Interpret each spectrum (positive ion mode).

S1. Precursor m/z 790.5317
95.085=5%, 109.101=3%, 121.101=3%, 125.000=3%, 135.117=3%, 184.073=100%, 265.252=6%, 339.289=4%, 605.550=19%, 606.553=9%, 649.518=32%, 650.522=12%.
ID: Composition C45H77NO8P+; not identified further. (p = 0.97). Elutes at 54.0 min.
Fragment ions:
- 95.085 C7H11+
- 184.073 C5H15NO4P+
- 265.252 C18H33O+
- 339.289 C21H39O3+
- 605.550 C39H73O4+
- 649.518 C43H69O4+

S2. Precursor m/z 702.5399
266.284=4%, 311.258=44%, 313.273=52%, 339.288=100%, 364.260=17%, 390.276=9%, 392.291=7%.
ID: Ion C39H77NO7P+, likely [M+H]+ of C39H76NO7P; structure open. (p = 0.98). Elutes at 58.9 min.
Fragment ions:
- 311.258 C19H35O3+
- 313.273 C19H37O3+
- 339.288 C21H39O3+
- 364.260 C18H39NO4P+
- 390.276 C20H41NO4P+
- 392.291 C20H43NO4P+

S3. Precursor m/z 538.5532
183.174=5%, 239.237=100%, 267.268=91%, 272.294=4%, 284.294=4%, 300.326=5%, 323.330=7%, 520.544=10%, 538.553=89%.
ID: Ion C35H72NO2+, likely [M+H]+ of C35H71NO2; structure open. (p = 0.77). Elutes at 60.8 min.
Fragment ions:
- 183.174 C12H23O+
- 239.237 C16H31O+
- 267.268 C18H35O+
- 272.294 C17H38NO+
- 284.294 C18H38NO+
- 300.326 C19H42NO+
- 323.330 C22H43O+
- 520.544 C35H70NO+
- 538.553 C35H72NO2+ (precursor)

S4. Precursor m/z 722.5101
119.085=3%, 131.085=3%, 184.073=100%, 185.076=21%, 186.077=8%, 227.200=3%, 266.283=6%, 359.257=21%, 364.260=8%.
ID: Composition C41H73NO7P+; not identified further. (p = 0.99). Elutes at 54.2 min.
Fragment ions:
- 184.073 C5H15NO4P+
- 266.283 C18H36N+
- 359.257 C23H35O3+
- 364.260 C18H39NO4P+

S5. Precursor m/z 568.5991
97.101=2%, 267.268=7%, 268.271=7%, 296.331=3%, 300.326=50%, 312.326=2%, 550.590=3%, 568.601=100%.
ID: Ion C37H78NO2+; neutral C37H77NO2, RDBE 0; structure open. Elutes at 62.0 min.
Fragment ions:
- 97.101 C7H13+
- 267.268 C18H35O+
- 296.331 C20H42N+
- 300.326 C19H42NO+
- 312.326 C20H42NO+
- 550.590 C37H76NO+
- 568.601 C37H78NO2+ (precursor)

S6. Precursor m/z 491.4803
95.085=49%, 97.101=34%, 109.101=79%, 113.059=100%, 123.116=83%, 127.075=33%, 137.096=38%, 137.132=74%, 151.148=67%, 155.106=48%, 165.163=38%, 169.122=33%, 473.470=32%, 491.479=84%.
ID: Ion formula probably C33H63O2+. (p = 0.79). Elutes at 58.3 min.
Fragment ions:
- 95.085 C7H11+
- 97.101 C7H13+
- 109.101 C8H13+
- 113.059 C6H9O2+
- 123.116 C9H15+
- 127.075 C7H11O2+
- 137.096 C9H13O+
- 137.132 C10H17+
- 151.148 C11H19+
- 155.106 C9H15O2+
- 165.163 C12H21+
- 169.122 C10H17O2+
- 473.470 C33H61O+
- 491.479 C33H63O2+ (precursor)

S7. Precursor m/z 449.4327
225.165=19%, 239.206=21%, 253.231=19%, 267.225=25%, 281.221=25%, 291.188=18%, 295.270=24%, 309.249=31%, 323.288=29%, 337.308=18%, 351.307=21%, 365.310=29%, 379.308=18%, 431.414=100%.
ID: Unknown. Elutes at 54.1 min.

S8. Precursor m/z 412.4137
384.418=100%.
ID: Composition C26H54NO2+; not identified further. (p = 0.97). Elutes at 61.4 min.
Fragment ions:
- 384.418 C25H54NO+

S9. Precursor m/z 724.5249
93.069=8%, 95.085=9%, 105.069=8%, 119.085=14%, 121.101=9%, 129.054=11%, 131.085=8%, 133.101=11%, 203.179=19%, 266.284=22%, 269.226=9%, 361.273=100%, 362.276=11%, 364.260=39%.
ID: Composition C41H75NO7P+; not identified further. Class: Glycerophospholipids. (p = 1.00). Elutes at 55.4 min.
Fragment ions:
- 93.069 C7H9+
- 95.085 C7H11+
- 105.069 C8H9+
- 119.085 C9H11+
- 121.101 C9H13+
- 129.054 C6H9O3+
- 131.085 C10H11+
- 133.101 C10H13+
- 203.179 C15H23+
- 266.284 C18H36N+
- 269.226 C20H29+
- 361.273 C23H37O3+
- 364.260 C18H39NO4P+

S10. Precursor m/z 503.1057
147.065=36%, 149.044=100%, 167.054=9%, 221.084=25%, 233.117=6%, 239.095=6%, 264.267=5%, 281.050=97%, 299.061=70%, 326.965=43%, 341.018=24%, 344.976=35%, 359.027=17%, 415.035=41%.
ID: Unassigned. Elutes at 55.7 min.

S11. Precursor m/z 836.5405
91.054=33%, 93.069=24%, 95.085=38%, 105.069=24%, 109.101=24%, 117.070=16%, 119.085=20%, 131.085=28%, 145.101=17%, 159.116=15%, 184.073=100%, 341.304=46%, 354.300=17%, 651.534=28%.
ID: Lipid PS 40:6 (C46H78NO10P, [M+H]+); chains and positions are not fixed. (p = 0.96). Elutes at 51.5 min.
Fragment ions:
- 91.054 C7H7+
- 93.069 C7H9+
- 95.085 C7H11+
- 105.069 C8H9+
- 109.101 C8H13+
- 117.070 C9H9+
- 119.085 C9H11+
- 131.085 C10H11+
- 145.101 C11H13+
- 159.116 C12H15+
- 184.073 C5H15NO4P+
- 341.304 C21H41O3+
- 354.300 C21H40NO3+
- 651.534 C43H71O4+

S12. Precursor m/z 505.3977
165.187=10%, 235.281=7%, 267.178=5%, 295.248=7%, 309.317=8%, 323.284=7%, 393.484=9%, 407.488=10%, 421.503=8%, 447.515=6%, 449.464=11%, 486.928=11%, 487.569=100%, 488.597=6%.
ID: Unassigned. Elutes at 60.6 min.

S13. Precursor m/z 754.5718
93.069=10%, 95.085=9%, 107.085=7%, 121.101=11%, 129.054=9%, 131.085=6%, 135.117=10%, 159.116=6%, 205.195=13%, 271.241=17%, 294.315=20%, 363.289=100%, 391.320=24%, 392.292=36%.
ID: Composition C43H81NO7P+; not identified further. (p = 1.00). Elutes at 60.9 min.
Fragment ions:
- 93.069 C7H9+
- 95.085 C7H11+
- 107.085 C8H11+
- 121.101 C9H13+
- 129.054 C6H9O3+
- 131.085 C10H11+
- 135.117 C10H15+
- 159.116 C12H15+
- 205.195 C15H25+
- 271.241 C20H31+
- 294.315 C20H40N+
- 363.289 C23H39O3+
- 391.320 C25H43O3+

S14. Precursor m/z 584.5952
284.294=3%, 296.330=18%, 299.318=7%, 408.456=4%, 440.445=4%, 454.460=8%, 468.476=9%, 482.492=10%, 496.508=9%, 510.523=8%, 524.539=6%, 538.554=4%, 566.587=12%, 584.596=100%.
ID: Ion formula probably C37H78NO3+. (p = 0.64). Elutes at 58.1 min.
Fragment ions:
- 284.294 C18H38NO+
- 296.330 C20H42N+
- 408.456 C28H58N+
- 440.445 C28H58NO2+
- 454.460 C29H60NO2+
- 468.476 C30H62NO2+
- 482.492 C31H64NO2+
- 496.508 C32H66NO2+
- 510.523 C33H68NO2+
- 524.539 C34H70NO2+
- 538.554 C35H72NO2+
- 566.587 C37H76NO2+
- 584.596 C37H78NO3+ (precursor)

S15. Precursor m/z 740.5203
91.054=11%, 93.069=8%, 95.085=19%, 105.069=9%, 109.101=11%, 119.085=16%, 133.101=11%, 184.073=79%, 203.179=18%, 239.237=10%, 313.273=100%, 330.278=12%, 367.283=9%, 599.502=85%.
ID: Composition C41H75NO8P+; not identified further. (p = 1.00). Elutes at 53.7 min.
Fragment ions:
- 91.054 C7H7+
- 93.069 C7H9+
- 95.085 C7H11+
- 105.069 C8H9+
- 109.101 C8H13+
- 119.085 C9H11+
- 133.101 C10H13+
- 184.073 C5H15NO4P+
- 203.179 C15H23+
- 239.237 C16H31O+
- 313.273 C19H37O3+
- 330.278 C22H36NO+
- 367.283 C22H39O4+
- 599.502 C39H67O4+

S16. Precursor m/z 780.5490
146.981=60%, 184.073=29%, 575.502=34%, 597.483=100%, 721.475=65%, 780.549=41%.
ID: Ion C42H80NNaO8P+, likely [M+Na]+ of C42H80NO8P; structure open. (p = 0.96). Elutes at 53.2 min.
Fragment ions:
- 146.981 C2H5NaO4P+
- 721.475 C39H71NaO8P+
- 780.549 C42H80NNaO8P+ (precursor)

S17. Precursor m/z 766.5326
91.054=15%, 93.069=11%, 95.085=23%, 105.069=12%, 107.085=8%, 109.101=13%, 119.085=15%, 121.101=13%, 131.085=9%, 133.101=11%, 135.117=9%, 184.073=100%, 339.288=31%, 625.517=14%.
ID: Composition C43H77NO8P+; not identified further. (p = 0.99). Elutes at 54.0 min.
Fragment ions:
- 91.054 C7H7+
- 93.069 C7H9+
- 95.085 C7H11+
- 105.069 C8H9+
- 107.085 C8H11+
- 109.101 C8H13+
- 119.085 C9H11+
- 121.101 C9H13+
- 131.085 C10H11+
- 133.101 C10H13+
- 135.117 C10H15+
- 184.073 C5H15NO4P+
- 339.288 C21H39O3+
- 625.517 C41H69O4+

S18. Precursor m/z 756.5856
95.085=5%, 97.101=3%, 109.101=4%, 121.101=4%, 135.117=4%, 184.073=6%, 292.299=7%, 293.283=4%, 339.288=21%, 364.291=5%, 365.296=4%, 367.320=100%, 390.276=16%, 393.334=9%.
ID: Composition C43H83NO7P+; not identified further. (p = 0.99). Elutes at 61.2 min.
Fragment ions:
- 95.085 C7H11+
- 184.073 C5H15NO4P+
- 292.299 C20H38N+
- 339.288 C21H39O3+
- 367.320 C23H43O3+
- 393.334 C25H45O3+

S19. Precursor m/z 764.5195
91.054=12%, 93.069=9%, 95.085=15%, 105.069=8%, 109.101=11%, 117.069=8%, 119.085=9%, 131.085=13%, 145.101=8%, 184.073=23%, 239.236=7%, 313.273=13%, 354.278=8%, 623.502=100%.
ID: Composition C43H75NO8P+; not identified further. (p = 1.00). Elutes at 53.6 min.
Fragment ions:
- 91.054 C7H7+
- 93.069 C7H9+
- 95.085 C7H11+
- 105.069 C8H9+
- 109.101 C8H13+
- 117.069 C9H9+
- 119.085 C9H11+
- 131.085 C10H11+
- 145.101 C11H13+
- 184.073 C5H15NO4P+
- 239.236 C16H31O+
- 313.273 C19H37O3+
- 354.278 C24H36NO+
- 623.502 C41H67O4+

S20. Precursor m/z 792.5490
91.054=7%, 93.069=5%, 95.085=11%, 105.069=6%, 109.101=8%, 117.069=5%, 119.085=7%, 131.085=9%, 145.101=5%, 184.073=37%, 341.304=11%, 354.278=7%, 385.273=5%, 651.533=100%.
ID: Composition C45H79NO8P+; not identified further. (p = 1.00). Elutes at 56.8 min.
Fragment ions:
- 91.054 C7H7+
- 93.069 C7H9+
- 95.085 C7H11+
- 105.069 C8H9+
- 109.101 C8H13+
- 117.069 C9H9+
- 119.085 C9H11+
- 131.085 C10H11+
- 145.101 C11H13+
- 184.073 C5H15NO4P+
- 341.304 C21H41O3+
- 354.278 C24H36NO+
- 385.273 C25H37O3+
- 651.533 C43H71O4+

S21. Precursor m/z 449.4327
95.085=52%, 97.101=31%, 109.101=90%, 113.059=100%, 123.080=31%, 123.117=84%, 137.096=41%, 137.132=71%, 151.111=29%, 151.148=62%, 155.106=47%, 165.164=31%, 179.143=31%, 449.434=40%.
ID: Formula only (level 4): ion C30H57O2+; adduct uncertain. Elutes at 54.1 min.
Fragment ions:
- 95.085 C7H11+
- 97.101 C7H13+
- 109.101 C8H13+
- 113.059 C6H9O2+
- 123.080 C8H11O+
- 123.117 C9H15+
- 137.096 C9H13O+
- 137.132 C10H17+
- 151.111 C10H15O+
- 151.148 C11H19+
- 155.106 C9H15O2+
- 165.164 C12H21+
- 179.143 C12H19O+
- 449.434 C30H57O2+ (precursor)

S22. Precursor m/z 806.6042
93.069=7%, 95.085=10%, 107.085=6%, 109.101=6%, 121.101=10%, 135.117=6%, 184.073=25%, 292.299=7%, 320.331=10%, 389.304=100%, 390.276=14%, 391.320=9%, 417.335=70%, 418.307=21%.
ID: Composition C47H85NO7P+; not identified further. Class: Glycerophospholipids. (p = 0.97). Elutes at 60.8 min.
Fragment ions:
- 93.069 C7H9+
- 95.085 C7H11+
- 107.085 C8H11+
- 109.101 C8H13+
- 121.101 C9H13+
- 135.117 C10H15+
- 184.073 C5H15NO4P+
- 292.299 C20H38N+
- 320.331 C22H42N+
- 389.304 C25H41O3+
- 391.320 C25H43O3+
- 417.335 C27H45O3+

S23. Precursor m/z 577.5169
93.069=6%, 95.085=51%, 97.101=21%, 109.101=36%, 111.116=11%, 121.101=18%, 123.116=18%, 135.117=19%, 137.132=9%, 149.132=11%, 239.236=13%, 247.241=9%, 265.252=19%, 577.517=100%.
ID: Composition C37H69O4+; not identified further. (p = 1.00). Elutes at 56.8 min.
Fragment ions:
- 93.069 C7H9+
- 95.085 C7H11+
- 97.101 C7H13+
- 109.101 C8H13+
- 111.116 C8H15+
- 121.101 C9H13+
- 123.116 C9H15+
- 135.117 C10H15+
- 137.132 C10H17+
- 149.132 C11H17+
- 239.236 C16H31O+
- 247.241 C18H31+
- 265.252 C18H33O+
- 577.517 C37H69O4+ (precursor)

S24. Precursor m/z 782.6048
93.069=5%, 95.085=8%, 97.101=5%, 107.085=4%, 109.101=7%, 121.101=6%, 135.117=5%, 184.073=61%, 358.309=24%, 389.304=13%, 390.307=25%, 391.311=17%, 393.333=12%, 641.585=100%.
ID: Composition C45H85NO7P+; not identified further. (p = 0.99). Elutes at 61.5 min.
Fragment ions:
- 93.069 C7H9+
- 95.085 C7H11+
- 97.101 C7H13+
- 107.085 C8H11+
- 109.101 C8H13+
- 121.101 C9H13+
- 135.117 C10H15+
- 184.073 C5H15NO4P+
- 358.309 C24H40NO+
- 389.304 C25H41O3+
- 641.585 C43H77O3+

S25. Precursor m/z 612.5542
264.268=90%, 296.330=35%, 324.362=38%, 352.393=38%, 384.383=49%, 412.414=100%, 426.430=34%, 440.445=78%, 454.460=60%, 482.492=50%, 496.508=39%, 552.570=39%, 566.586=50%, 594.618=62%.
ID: Composition C37H74NO5+; not identified further. (p = 1.00). Elutes at 62.1 min.
Fragment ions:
- 264.268 C18H34N+
- 296.330 C20H42N+
- 324.362 C22H46N+
- 352.393 C24H50N+
- 384.383 C24H50NO2+
- 412.414 C26H54NO2+
- 426.430 C27H56NO2+
- 440.445 C28H58NO2+
- 454.460 C29H60NO2+
- 482.492 C31H64NO2+
- 496.508 C32H66NO2+

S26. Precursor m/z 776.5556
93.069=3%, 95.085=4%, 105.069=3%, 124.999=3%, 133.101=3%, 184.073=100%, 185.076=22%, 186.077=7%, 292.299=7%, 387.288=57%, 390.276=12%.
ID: Composition C45H79NO7P+; not identified further. (p = 1.00). Elutes at 56.9 min.
Fragment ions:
- 184.073 C5H15NO4P+
- 292.299 C20H38N+
- 387.288 C25H39O3+

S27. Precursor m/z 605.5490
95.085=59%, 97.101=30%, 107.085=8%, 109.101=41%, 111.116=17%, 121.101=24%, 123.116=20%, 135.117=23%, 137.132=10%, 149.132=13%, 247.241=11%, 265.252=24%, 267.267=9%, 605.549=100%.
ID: Ion C39H73O4+, likely [M+H-H2O]+ of C39H74O5; structure open. (p = 0.95). Elutes at 55.1 min.
Fragment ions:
- 95.085 C7H11+
- 97.101 C7H13+
- 107.085 C8H11+
- 109.101 C8H13+
- 111.116 C8H15+
- 121.101 C9H13+
- 123.116 C9H15+
- 135.117 C10H15+
- 137.132 C10H17+
- 149.132 C11H17+
- 247.241 C18H31+
- 265.252 C18H33O+
- 267.267 C18H35O+
- 605.549 C39H73O4+ (precursor)

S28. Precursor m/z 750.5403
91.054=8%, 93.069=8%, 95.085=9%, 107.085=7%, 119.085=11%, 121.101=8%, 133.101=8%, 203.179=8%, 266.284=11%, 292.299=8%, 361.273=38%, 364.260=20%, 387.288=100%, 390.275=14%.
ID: Composition C43H77NO7P+; not identified further. (p = 1.00). Elutes at 55.8 min.
Fragment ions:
- 91.054 C7H7+
- 93.069 C7H9+
- 95.085 C7H11+
- 107.085 C8H11+
- 119.085 C9H11+
- 121.101 C9H13+
- 133.101 C10H13+
- 203.179 C15H23+
- 266.284 C18H36N+
- 292.299 C20H38N+
- 361.273 C23H37O3+
- 364.260 C18H39NO4P+
- 387.288 C25H39O3+
- 390.275 C20H41NO4P+

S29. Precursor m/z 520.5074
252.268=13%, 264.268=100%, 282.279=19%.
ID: Level 3: Cer 18:1;O2/16:0 | C34H67NO3 | [M+H-H2O]+. Elutes at 56.3 min.
Fragment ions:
- 252.268 C17H34N+
- 264.268 C18H34N+
- 282.279 C18H36NO+

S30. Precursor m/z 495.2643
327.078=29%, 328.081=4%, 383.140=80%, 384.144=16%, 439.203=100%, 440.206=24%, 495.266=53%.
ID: Composition C30H40O4P+; not identified further. (p = 1.00). Elutes at 59.3 min.
Fragment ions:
- 327.078 C18H16O4P+
- 383.140 C22H24O4P+
- 439.203 C26H32O4P+
- 495.266 C30H40O4P+ (precursor)

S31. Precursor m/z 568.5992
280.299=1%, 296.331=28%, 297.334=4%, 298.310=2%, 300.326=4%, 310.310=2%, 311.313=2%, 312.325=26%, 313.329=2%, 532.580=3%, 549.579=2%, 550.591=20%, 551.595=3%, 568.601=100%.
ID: Ion C37H78NO2+, likely [M+H]+ of C37H77NO2; structure open. (p = 0.86). Elutes at 58.2 min.
Fragment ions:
- 280.299 C19H38N+
- 296.331 C20H42N+
- 298.310 C19H40NO+
- 300.326 C19H42NO+
- 310.310 C20H40NO+
- 312.325 C20H42NO+
- 532.580 C37H74N+
- 550.591 C37H76NO+
- 568.601 C37H78NO2+ (precursor)
Candidates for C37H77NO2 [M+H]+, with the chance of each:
- 1-[2-hydroxyoctadecyl(methyl)amino]octadecan-2-ol, CCCCCCCCCCCCCCCCC(O)CN(C)CC(O)CCCCCCCCCCCCCCCC, p=41%
- CCCCCCCCCCCCCCCCCC[N+](C)([O-])CC(O)CCCCCCCCCCCCCCCC (in silico), p=6%
- none of these, p=53%

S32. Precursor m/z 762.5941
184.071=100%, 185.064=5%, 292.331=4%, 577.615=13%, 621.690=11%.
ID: Fragments are those of a phosphatidylcholine. Mass fits PC 34:0, C42H84NO8P, as [M+H]+. Only the total of carbons and double bonds is known. Elutes at 60.6 min.

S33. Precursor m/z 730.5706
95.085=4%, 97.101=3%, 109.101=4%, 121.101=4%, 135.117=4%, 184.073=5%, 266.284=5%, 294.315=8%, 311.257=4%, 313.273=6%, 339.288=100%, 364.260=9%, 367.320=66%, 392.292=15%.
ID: Composition C41H81NO7P+; not identified further. (p = 0.99). Elutes at 61.8 min.
Fragment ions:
- 121.101 C9H13+
- 135.117 C10H15+
- 184.073 C5H15NO4P+
- 266.284 C18H36N+
- 294.315 C20H40N+
- 313.273 C19H37O3+
- 339.288 C21H39O3+
- 367.320 C23H43O3+

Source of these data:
Species: Homo sapiens
Acquired on: LTQ Orbitrap Velos
Study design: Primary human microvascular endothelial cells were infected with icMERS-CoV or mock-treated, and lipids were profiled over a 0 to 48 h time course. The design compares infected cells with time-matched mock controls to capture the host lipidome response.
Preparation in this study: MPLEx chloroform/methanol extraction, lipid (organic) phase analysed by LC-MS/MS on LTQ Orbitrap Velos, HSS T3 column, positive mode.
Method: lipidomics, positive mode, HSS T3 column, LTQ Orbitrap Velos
Time: 12 h
Extract: MPLEx chloroform phase (lipids)
Treatment: icMERS-CoV infection
Material: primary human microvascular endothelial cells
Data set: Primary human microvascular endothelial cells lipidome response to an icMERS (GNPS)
